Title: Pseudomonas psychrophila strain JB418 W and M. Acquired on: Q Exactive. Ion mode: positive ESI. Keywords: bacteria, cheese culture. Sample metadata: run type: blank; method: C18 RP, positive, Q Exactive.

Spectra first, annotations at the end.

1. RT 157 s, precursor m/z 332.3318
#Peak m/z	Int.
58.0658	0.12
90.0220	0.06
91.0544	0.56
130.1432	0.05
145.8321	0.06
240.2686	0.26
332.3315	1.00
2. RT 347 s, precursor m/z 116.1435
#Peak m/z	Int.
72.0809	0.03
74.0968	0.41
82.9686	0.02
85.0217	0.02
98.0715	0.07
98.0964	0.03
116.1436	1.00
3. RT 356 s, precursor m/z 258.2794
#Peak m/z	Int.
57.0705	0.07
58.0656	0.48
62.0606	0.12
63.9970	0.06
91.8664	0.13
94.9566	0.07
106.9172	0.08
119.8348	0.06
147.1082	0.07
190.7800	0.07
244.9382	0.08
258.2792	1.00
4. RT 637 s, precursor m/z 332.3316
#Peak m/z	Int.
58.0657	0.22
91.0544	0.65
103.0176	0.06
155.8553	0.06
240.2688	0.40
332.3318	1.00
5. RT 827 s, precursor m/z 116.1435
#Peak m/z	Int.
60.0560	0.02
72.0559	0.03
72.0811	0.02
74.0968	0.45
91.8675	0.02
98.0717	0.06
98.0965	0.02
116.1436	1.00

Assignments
1 (332.3318): [M]+ of C23H42N: Benzyl-dimethyl-tetradecylammonium, CCCCCCCCCCCCCC[N+](C)(C)Cc1ccccc1, or an isomer much like it.
Structure candidates for C23H42N [M]+, most likely first: Benzyl-dimethyl-tetradecylammonium, CCCCCCCCCCCCCC[N+](C)(C)Cc1ccccc1, p=47%; something else, p=53%
Assigned peaks: 332.3315 = C23H42N+ (precursor); 240.2686 = C16H34N+; 91.0544 = C7H7+; 58.0658 = C3H8N+
2 (116.1435): Ion C7H18N+, likely [M+H]+ of C7H17N; structure open. Class: Organonitrogen compounds.
Structure candidates for C7H17N [M+H]+, most likely first: N,N-diethylpropan-2-amine, CCN(CC)C(C)C, p=10%; CCCN(CC)CC, p=6%; something else, p=84%
Assigned peaks: 116.1436 = C7H18N+ (precursor); 74.0968 = C4H12N+; 72.0809 = C4H10N+
3 (258.2794): Composition C16H36NO+; not identified further.
Assigned peaks: 258.2792 = C16H36NO+ (precursor); 62.0606 = C2H8NO+; 58.0656 = C3H8N+; 57.0705 = C4H9+
4 (332.3316): [M]+ of C23H42N: Benzyl-dimethyl-tetradecylammonium, CCCCCCCCCCCCCC[N+](C)(C)Cc1ccccc1, or an isomer much like it. Class: Benzene and substituted derivatives.
Structure candidates for C23H42N [M]+, most likely first: Benzyl-dimethyl-tetradecylammonium, CCCCCCCCCCCCCC[N+](C)(C)Cc1ccccc1, p=48%; something else, p=52%
Assigned peaks: 332.3318 = C23H42N+ (precursor); 240.2688 = C16H34N+; 91.0544 = C7H7+; 58.0657 = C3H8N+
5 (116.1435): Ion C7H18N+, likely [M+H]+ of C7H17N; structure open.
Assigned peaks: 116.1436 = C7H18N+ (precursor); 74.0968 = C4H12N+; 72.0811 = C4H10N+
